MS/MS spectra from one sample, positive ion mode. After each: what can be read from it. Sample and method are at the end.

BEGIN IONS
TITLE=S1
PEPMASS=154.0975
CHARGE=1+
83.061 100 C4H7N2+ (C3H5NO lost)
113.071 71 C5H9N2O+ (C2H3N lost)
71.061 71 C3H7N2+ (C4H5NO lost)
113.017 44
112.018 23
112.087 22 C5H10N3+ (C2H2O lost)
114.092 17 C6H12NO+ (CN2 lost)
154.097 16 C7H12N3O+ (precursor)
133.032 12
60.045 12 C2H6NO+ (C5H6N2 lost)
54.035 10 C3H4N+ (C4H8N2O lost)
95.061 9 C5H7N2+ (C2H5NO lost)
72.045 9 C3H6NO+ (C4H6N2 lost)
136.087 7 C7H10N3+ (H2O lost)
END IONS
The ion is C7H12N3O+. It comes off at 25.1 min.

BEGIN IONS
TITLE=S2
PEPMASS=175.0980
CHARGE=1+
134.071 100 C7H8N3+ (C2H3N lost)
175.099 92 C9H11N4+ (precursor)
135.079 73 C7H9N3+•
133.076 27 C8H9N2+ (CH2N2 lost)
135.067 26 C6H7N4+ (C3H4 lost)
107.061 21 C6H7N2+ (C3H4N2 lost)
148.087 14 C8H10N3+ (HCN lost)
134.096 13
83.061 10 C4H7N2+ (C5H4N2 lost)
133.064 6
93.045 4 C5H5N2+ (C4H6N2 lost)
133.982 4
111.056 3
87.044 3
END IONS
The ion is C9H11N4+. It comes off at 24.9 min.

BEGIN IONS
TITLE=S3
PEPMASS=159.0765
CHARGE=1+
71.061 100 C3H7N2+ (C3H4O3 lost)
113.071 47 C5H9N2O+ (CH2O2 lost)
100.040 25 C4H6NO2+ (C2H5NO lost)
75.056 11 C2H7N2O+ (C4H4O2 lost)
117.066 8 C4H9N2O2+ (C2H2O lost)
72.045 7 C3H6NO+ (C3H5NO2 lost)
101.043 6
120.056 6
118.050 5 C4H8NO3+ (C2H3N lost)
60.045 5 C2H6NO+ (C4H5NO2 lost)
58.029 3
90.977 3
87.056 3
100.076 2
END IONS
Likely formula C6H10N2O3 ([M+H]+, ion C6H11N2O3+). Class: Carboxylic acids and derivatives. It comes off at 25.1 min.

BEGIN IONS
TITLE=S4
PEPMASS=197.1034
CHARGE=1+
155.093 100 C6H11N4O+ (C2H2O lost)
197.103 67 C8H13N4O2+ (precursor)
113.082 40 C4H9N4+ (C4H4O2 lost)
110.072 34 C5H8N3+ (C3H5NO2 lost)
179.093 34 C8H11N4O+ (H2O lost)
137.082 19 C6H9N4+ (C2H4O2 lost)
114.066 16 C4H8N3O+ (C4H5NO lost)
126.066 16 C5H8N3O+ (C3H5NO lost)
138.066 13 C6H8N3O+ (C2H5NO lost)
156.077 12 C6H10N3O2+ (C2H3N lost)
96.056 10 C4H6N3+ (C4H7NO2 lost)
84.056 9 C3H6N3+ (C5H7NO2 lost)
112.087 5 C5H10N3+ (C3H3NO2 lost)
156.040 5
END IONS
Likely formula C8H12N4O2 ([M+H]+, ion C8H13N4O2+). It comes off at 25.0 min.

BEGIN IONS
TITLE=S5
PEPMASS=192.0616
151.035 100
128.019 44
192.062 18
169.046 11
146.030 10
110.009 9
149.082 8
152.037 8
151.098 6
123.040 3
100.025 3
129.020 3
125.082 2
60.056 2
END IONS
No confident match or formula. It comes off at 25.4 min.

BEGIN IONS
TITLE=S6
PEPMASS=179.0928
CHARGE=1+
137.082 100 C6H9N4+ (C2H2O lost)
138.102 33
179.093 28 C8H11N4O+ (precursor)
95.061 15 C5H7N2+ (C3H4N2O lost)
138.066 14 C6H8N3O+ (C2H3N lost)
96.056 7 C4H6N3+ (C4H5NO lost)
122.071 7 C6H8N3+ (C2H3NO lost)
110.072 6 C5H8N3+ (C3H3NO lost)
56.050 6 C3H6N+ (C5H5N3O lost)
120.056 6 C6H6N3+ (C2H5NO lost)
97.040 3
81.045 3
161.082 3
69.045 3
END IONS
The ion is C8H11N4O+. May be an in-source fragment of S4. It comes off at 25.0 min.

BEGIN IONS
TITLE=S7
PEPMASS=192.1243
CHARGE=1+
151.098 100 C7H11N4+ (C2H3N lost)
122.071 77 C6H8N3+ (C3H6N2 lost)
110.071 45 C5H8N3+ (C4H6N2 lost)
111.079 42
152.118 32 C8H14N3+ (CN2 lost)
192.124 32 C9H14N5+ (precursor)
150.066 26
152.082 25
146.980 23
149.082 21 C7H9N4+ (C2H5N lost)
151.123 15
83.061 13 C4H7N2+ (C5H7N3 lost)
150.103 12 C8H12N3+ (CH2N2 lost)
151.062 12
END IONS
The ion is C9H14N5+. It comes off at 25.0 min.

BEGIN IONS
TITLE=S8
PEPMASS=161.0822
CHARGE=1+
161.082 100 C8H9N4+ (precursor)
120.056 63 C6H6N3+ (C2H3N lost)
121.064 55 C6H7N3+•
81.045 32 C4H5N2+ (C4H4N2 lost)
138.066 20
93.045 12 C5H5N2+ (C3H4N2 lost)
134.071 6 C7H8N3+ (HCN lost)
133.064 3
132.124 3
66.907 2
END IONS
The ion is C8H9N4+. It comes off at 25.1 min.

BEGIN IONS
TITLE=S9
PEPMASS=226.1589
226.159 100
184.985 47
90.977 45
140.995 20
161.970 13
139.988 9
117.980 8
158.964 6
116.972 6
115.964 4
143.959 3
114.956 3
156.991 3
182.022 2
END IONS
Unassigned. It comes off at 25.2 min.

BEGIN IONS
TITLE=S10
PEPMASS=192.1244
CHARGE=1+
192.124 100 C9H14N5+ (precursor)
151.098 96 C7H11N4+ (C2H3N lost)
149.082 76 C7H9N4+ (C2H5N lost)
60.056 22
125.082 21 C5H9N4+ (C4H5N lost)
110.072 20 C5H8N3+ (C4H6N2 lost)
152.118 18 C8H14N3+ (CN2 lost)
133.076 17 C8H9N2+ (CH5N3 lost)
111.079 17
151.035 15
109.076 12 C6H9N2+ (C3H5N3 lost)
150.103 11 C8H12N3+ (CH2N2 lost)
126.066 10
59.061 5 C2H7N2+ (C7H7N3 lost)
END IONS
The ion is C9H14N5+. It comes off at 25.4 min.

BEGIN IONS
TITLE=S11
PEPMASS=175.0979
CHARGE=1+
134.071 100 C7H8N3+ (C2H3N lost)
175.099 79 C9H11N4+ (precursor)
135.079 62 C7H9N3+•
133.076 32 C8H9N2+ (CH2N2 lost)
107.060 17 C6H7N2+ (C3H4N2 lost)
135.067 16 C6H7N4+ (C3H4 lost)
134.096 13
148.087 13 C8H10N3+ (HCN lost)
133.064 6
83.061 5 C4H7N2+ (C5H4N2 lost)
93.045 4
108.056 3
81.045 3
95.061 3
END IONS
The ion is C9H11N4+. It comes off at 25.1 min.

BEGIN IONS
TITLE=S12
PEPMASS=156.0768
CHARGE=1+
110.071 100 C5H8N3+ (CH2O2 lost)
115.050 68 C4H7N2O2+ (C2H3N lost)
114.091 51
84.056 36 C3H6N3+ (C3H4O2 lost)
60.045 31 C2H6NO+ (C4H4N2O lost)
59.037 28
69.045 24 C3H5N2+ (C3H5NO2 lost)
82.053 22
114.067 16 C4H8N3O+ (C2H2O lost)
116.107 14
73.040 9 C2H5N2O+ (C4H5NO lost)
115.095 8
85.040 8 C3H5N2O+ (C3H5NO lost)
58.066 4 C3H8N+ (C3H2N2O2 lost)
END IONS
The ion is C6H10N3O2+. It comes off at 25.1 min.

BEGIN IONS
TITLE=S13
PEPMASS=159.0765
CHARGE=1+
71.061 100 C3H7N2+ (C3H4O3 lost)
113.071 44 C5H9N2O+ (CH2O2 lost)
100.040 28 C4H6NO2+ (C2H5NO lost)
75.056 11 C2H7N2O+ (C4H4O2 lost)
117.066 7 C4H9N2O2+ (C2H2O lost)
72.045 7 C3H6NO+ (C3H5NO2 lost)
101.043 6
118.050 5 C4H8NO3+ (C2H3N lost)
84.056 5
58.030 4 C2H4NO+ (C4H7NO2 lost)
60.045 4 C2H6NO+ (C4H5NO2 lost)
120.056 4
138.066 2
83.061 2
END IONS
Likely formula C6H10N2O3 ([M+H]+, ion C6H11N2O3+). Class: Carboxylic acids and derivatives. It comes off at 24.9 min.

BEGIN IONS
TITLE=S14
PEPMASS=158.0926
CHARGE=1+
100.040 100 C4H6NO2+ (C2H6N2 lost)
75.056 36 C2H7N2O+ (C4H5NO lost)
71.061 27 C3H7N2+ (C3H5NO2 lost)
117.066 18 C4H9N2O2+ (C2H3N lost)
113.071 15 C5H9N2O+ (CH3NO lost)
60.045 14 C2H6NO+ (C4H6N2O lost)
87.056 9 C3H7N2O+ (C3H5NO lost)
117.030 6
158.096 6
59.061 4 C2H7N2+ (C4H5NO2 lost)
116.107 4
72.045 4 C3H6NO+ (C3H6N2O lost)
57.045 4 C2H5N2+ (C4H7NO2 lost)
98.072 4
END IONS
The ion is C6H12N3O2+. It comes off at 24.9 min.

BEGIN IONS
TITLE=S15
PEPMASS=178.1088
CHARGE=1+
137.082 100 C6H9N4+ (C2H3N lost)
138.102 31 C7H12N3+ (CN2 lost)
95.061 14 C5H7N2+ (C3H5N3 lost)
138.066 12
136.087 8 C7H10N3+ (CH2N2 lost)
96.056 7 C4H6N3+ (C4H6N2 lost)
136.112 7
122.071 7 C6H8N3+ (C2H4N2 lost)
110.071 6 C5H8N3+ (C3H4N2 lost)
178.107 4 C8H12N5+ (precursor)
120.056 4 C6H6N3+ (C2H6N2 lost)
135.067 4
137.107 4
56.050 4
END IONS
The ion is C8H12N5+. It comes off at 25.0 min.

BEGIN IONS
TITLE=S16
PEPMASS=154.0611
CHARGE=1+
83.061 100 C4H7N2+ (C2HNO2 lost)
71.061 70 C3H7N2+ (C3HNO2 lost)
113.071 68
112.018 28
112.087 21
113.017 14
60.045 10 C2H6NO+ (C4H2N2O lost)
95.061 10 C5H7N2+ (CHNO2 lost)
112.051 9 C4H6N3O+ (C2H2O lost)
54.035 8 C3H4N+ (C3H4N2O2 lost)
72.045 7 C3H6NO+ (C3H2N2O lost)
110.071 7 C5H8N3+ (CO2 lost)
136.087 6
124.087 6
END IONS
The ion is C6H8N3O2+. It comes off at 25.0 min.

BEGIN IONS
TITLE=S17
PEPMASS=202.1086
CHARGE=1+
161.082 100 C8H9N4+ (C2H3N lost)
160.074 26 C8H8N4+•
120.056 24 C6H6N3+ (C4H6N2 lost)
161.106 14
202.108 14 C10H12N5+ (precursor)
138.066 12
179.092 8
121.064 5
134.071 2
162.087 1
162.128 1
END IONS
The ion is C10H12N5+. It comes off at 24.8 min.

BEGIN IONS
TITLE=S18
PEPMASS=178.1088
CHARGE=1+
137.082 100 C6H9N4+ (C2H3N lost)
138.102 25 C7H12N3+ (CN2 lost)
95.061 16 C5H7N2+ (C3H5N3 lost)
138.066 12
136.087 9 C7H10N3+ (CH2N2 lost)
110.071 6 C5H8N3+ (C3H4N2 lost)
96.056 6 C4H6N3+ (C4H6N2 lost)
122.071 6 C6H8N3+ (C2H4N2 lost)
136.112 5
161.082 4 C8H9N4+ (NH3 lost)
135.066 4
178.107 4 C8H12N5+ (precursor)
120.056 3
81.045 3
END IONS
The ion is C8H12N5+. It comes off at 24.8 min.

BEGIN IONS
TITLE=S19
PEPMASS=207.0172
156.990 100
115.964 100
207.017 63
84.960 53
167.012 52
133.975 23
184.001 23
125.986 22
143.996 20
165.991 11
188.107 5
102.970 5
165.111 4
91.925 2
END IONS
Unassigned. It comes off at 25.5 min.

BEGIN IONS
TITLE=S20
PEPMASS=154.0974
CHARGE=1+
83.061 100 C4H7N2+ (C3H5NO lost)
71.061 73 C3H7N2+ (C4H5NO lost)
113.071 60 C5H9N2O+ (C2H3N lost)
112.087 20 C5H10N3+ (C2H2O lost)
154.097 17 C7H12N3O+ (precursor)
113.017 15
112.018 11
60.045 9 C2H6NO+ (C5H6N2 lost)
95.061 8 C5H7N2+ (C2H5NO lost)
54.035 8 C3H4N+ (C4H8N2O lost)
114.091 8 C6H12NO+ (CN2 lost)
136.087 8 C7H10N3+ (H2O lost)
124.087 7 C6H10N3+ (CH2O lost)
72.045 7 C3H6NO+ (C4H6N2 lost)
END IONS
The ion is C7H12N3O+. It comes off at 24.8 min.

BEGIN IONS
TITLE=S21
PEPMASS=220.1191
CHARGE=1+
179.092 100 C8H11N4O+ (C2H3N lost)
137.082 60 C6H9N4+ (C4H5NO lost)
178.109 36 C8H12N5+ (C2H2O lost)
138.066 28 C6H8N3O+ (C4H6N2 lost)
220.119 22 C10H14N5O+ (precursor)
122.071 21 C6H8N3+ (C4H6N2O lost)
161.082 16 C8H9N4+ (C2H5NO lost)
136.087 16 C7H10N3+ (C3H4N2O lost)
81.045 13 C4H5N2+ (C6H9N3O lost)
110.071 12 C5H8N3+ (C5H6N2O lost)
121.065 12
120.056 6 C6H6N3+ (C4H8N2O lost)
180.101 5
97.040 5 C4H5N2O+ (C6H9N3 lost)
END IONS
The ion is C10H14N5O+. It comes off at 24.8 min.

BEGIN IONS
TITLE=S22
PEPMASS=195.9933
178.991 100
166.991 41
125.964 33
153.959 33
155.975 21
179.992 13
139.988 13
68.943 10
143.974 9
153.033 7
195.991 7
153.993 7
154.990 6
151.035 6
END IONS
No annotation. It comes off at 25.5 min.

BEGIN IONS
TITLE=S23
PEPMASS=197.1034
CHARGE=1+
155.093 100 C6H11N4O+ (C2H2O lost)
197.103 82 C8H13N4O2+ (precursor)
110.072 53 C5H8N3+ (C3H5NO2 lost)
179.092 35 C8H11N4O+ (H2O lost)
113.082 28 C4H9N4+ (C4H4O2 lost)
126.067 21 C5H8N3O+ (C3H5NO lost)
114.067 19 C4H8N3O+ (C4H5NO lost)
137.082 17 C6H9N4+ (C2H4O2 lost)
156.077 15 C6H10N3O2+ (C2H3N lost)
138.066 14 C6H8N3O+ (C2H5NO lost)
113.071 10 C5H9N2O+ (C3H4N2O lost)
84.056 7 C3H6N3+ (C5H7NO2 lost)
96.056 7 C4H6N3+ (C4H7NO2 lost)
99.056 6 C4H7N2O+ (C4H6N2O lost)
END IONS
Likely formula C8H12N4O2 ([M+H]+, ion C8H13N4O2+). It comes off at 24.9 min.

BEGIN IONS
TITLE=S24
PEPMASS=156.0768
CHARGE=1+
110.071 100 C5H8N3+ (CH2O2 lost)
115.050 78 C4H7N2O2+ (C2H3N lost)
84.056 46 C3H6N3+ (C3H4O2 lost)
59.037 45
114.092 30
82.053 29
114.067 25 C4H8N3O+ (C2H2O lost)
69.045 20 C3H5N2+ (C3H5NO2 lost)
73.040 19 C2H5N2O+ (C4H5NO lost)
60.045 17 C2H6NO+ (C4H4N2O lost)
98.048 13
139.074 10 C6H9N3O+•
85.040 10 C3H5N2O+ (C3H5NO lost)
81.045 10 C4H5N2+ (C2H5NO2 lost)
END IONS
The ion is C6H10N3O2+. It comes off at 24.8 min.

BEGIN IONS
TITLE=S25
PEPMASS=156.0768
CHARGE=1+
110.071 100 C5H8N3+ (CH2O2 lost)
115.050 87 C4H7N2O2+ (C2H3N lost)
84.056 58 C3H6N3+ (C3H4O2 lost)
59.037 47
114.091 40
114.067 31 C4H8N3O+ (C2H2O lost)
82.053 28
73.040 26 C2H5N2O+ (C4H5NO lost)
69.045 25 C3H5N2+ (C3H5NO2 lost)
60.045 24 C2H6NO+ (C4H4N2O lost)
81.045 14 C4H5N2+ (C2H5NO2 lost)
98.048 12
85.040 12 C3H5N2O+ (C3H5NO lost)
72.081 11 C4H10N+ (C2N2O2 lost)
END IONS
The ion is C6H10N3O2+. It comes off at 25.0 min.

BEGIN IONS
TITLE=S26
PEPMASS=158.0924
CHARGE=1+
100.040 100 C4H6NO2+ (C2H6N2 lost)
75.056 39 C2H7N2O+ (C4H5NO lost)
71.061 34 C3H7N2+ (C3H5NO2 lost)
117.066 21 C4H9N2O2+ (C2H3N lost)
60.045 19 C2H6NO+ (C4H6N2O lost)
113.071 16 C5H9N2O+ (CH3NO lost)
87.056 10 C3H7N2O+ (C3H5NO lost)
158.096 10
116.107 7
117.030 7
98.072 5 C4H8N3+ (C2H4O2 lost)
99.056 4 C4H7N2O+ (C2H5NO lost)
72.045 4
57.045 4
END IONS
The ion is C6H12N3O2+. It comes off at 24.7 min.

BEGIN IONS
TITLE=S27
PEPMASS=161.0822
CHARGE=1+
161.082 100 C8H9N4+ (precursor)
120.056 78 C6H6N3+ (C2H3N lost)
121.064 61 C6H7N3+•
81.045 27 C4H5N2+ (C4H4N2 lost)
138.066 20
134.071 13 C7H8N3+ (HCN lost)
93.045 12 C5H5N2+ (C3H4N2 lost)
79.029 4 C4H3N2+ (C4H6N2 lost)
71.061 3
119.061 3
79.946 2
107.060 2
95.061 2
80.111 1
END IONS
The ion is C8H9N4+. It comes off at 24.9 min.

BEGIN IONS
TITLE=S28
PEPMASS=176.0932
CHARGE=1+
135.079 100 C7H9N3+•
134.071 49 C7H8N3+ (CH2N2 lost)
135.066 42 C6H7N4+ (C2H3N lost)
136.086 25 C7H10N3+ (CN2 lost)
95.061 21 C5H7N2+ (C3H3N3 lost)
176.092 20 C8H10N5+ (precursor)
136.112 19
136.022 13
136.050 10
107.060 9 C6H7N2+ (C2H3N3 lost)
136.074 8
94.053 8
54.035 7 C3H4N+ (C5H6N4 lost)
81.045 4 C4H5N2+ (C4H5N3 lost)
END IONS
The ion is C8H10N5+. It comes off at 25.0 min.

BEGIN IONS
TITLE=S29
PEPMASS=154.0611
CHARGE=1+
83.061 100 C4H7N2+ (C2HNO2 lost)
71.061 71 C3H7N2+ (C3HNO2 lost)
113.071 66
112.087 27
112.018 24
113.017 11
95.061 10 C5H7N2+ (CHNO2 lost)
112.051 9 C4H6N3O+ (C2H2O lost)
60.045 9 C2H6NO+ (C4H2N2O lost)
136.087 9
72.045 9 C3H6NO+ (C3H2N2O lost)
54.035 8 C3H4N+ (C3H4N2O2 lost)
124.087 7
110.071 7 C5H8N3+ (CO2 lost)
END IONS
The ion is C6H8N3O2+. It comes off at 24.8 min.

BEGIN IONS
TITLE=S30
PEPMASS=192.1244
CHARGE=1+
151.098 100 C7H11N4+ (C2H3N lost)
122.071 71 C6H8N3+ (C3H6N2 lost)
110.071 47 C5H8N3+ (C4H6N2 lost)
111.079 44
152.118 41 C8H14N3+ (CN2 lost)
192.124 32 C9H14N5+ (precursor)
152.082 27
150.066 25
146.980 23
149.082 19 C7H9N4+ (C2H5N lost)
151.123 17
108.056 14 C5H6N3+ (C4H8N2 lost)
151.062 12
124.087 11 C6H10N3+ (C3H4N2 lost)
END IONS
The ion is C9H14N5+. It comes off at 24.8 min.

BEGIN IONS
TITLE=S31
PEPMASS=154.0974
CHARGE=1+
83.061 100 C4H7N2+ (C3H5NO lost)
71.061 72 C3H7N2+ (C4H5NO lost)
113.071 61 C5H9N2O+ (C2H3N lost)
112.087 19 C5H10N3+ (C2H2O lost)
154.097 16 C7H12N3O+ (precursor)
113.017 16
95.061 10 C5H7N2+ (C2H5NO lost)
112.018 9
54.035 9 C3H4N+ (C4H8N2O lost)
136.087 8 C7H10N3+ (H2O lost)
60.045 8 C2H6NO+ (C5H6N2 lost)
72.045 8 C3H6NO+ (C4H6N2 lost)
114.091 8 C6H12NO+ (CN2 lost)
124.087 7 C6H10N3+ (CH2O lost)
END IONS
The ion is C7H12N3O+. It comes off at 25.0 min.

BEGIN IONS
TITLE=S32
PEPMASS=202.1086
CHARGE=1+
161.082 100 C8H9N4+ (C2H3N lost)
160.074 29 C8H8N4+•
120.056 21 C6H6N3+ (C4H6N2 lost)
202.108 16 C10H12N5+ (precursor)
161.106 14
138.066 13
179.093 9
162.086 5
121.063 3
134.071 3
122.071 1
93.045 1
175.098 1
END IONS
The ion is C10H12N5+. It comes off at 25.0 min.

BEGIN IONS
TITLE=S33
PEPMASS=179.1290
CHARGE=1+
137.082 100 C6H9N4+ (C3H6 lost)
138.102 41 C7H12N3+ (C2H3N lost)
138.066 15
95.061 12 C5H7N2+ (C4H8N2 lost)
122.071 7 C6H8N3+ (C3H7N lost)
96.056 6 C4H6N3+ (C5H9N lost)
110.071 5 C5H8N3+ (C4H7N lost)
56.050 5 C3H6N+ (C6H9N3 lost)
120.056 5 C6H6N3+ (C3H9N lost)
81.045 3
83.061 2
161.082 2
69.045 2
68.050 2
END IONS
The ion is C9H15N4+. It comes off at 24.8 min.

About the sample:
The study covers: Maribacter ulvicola strain DSM 15366, Algoriphagus sp. PR1, Zobellia uliginosa, Labrenzia sp. 011
Medium: marine broth
Extract: SPE with methanol steps (20, 50, 100%)
Title: SPE extracts of four marine bacteria cultured in marine broth
Accession: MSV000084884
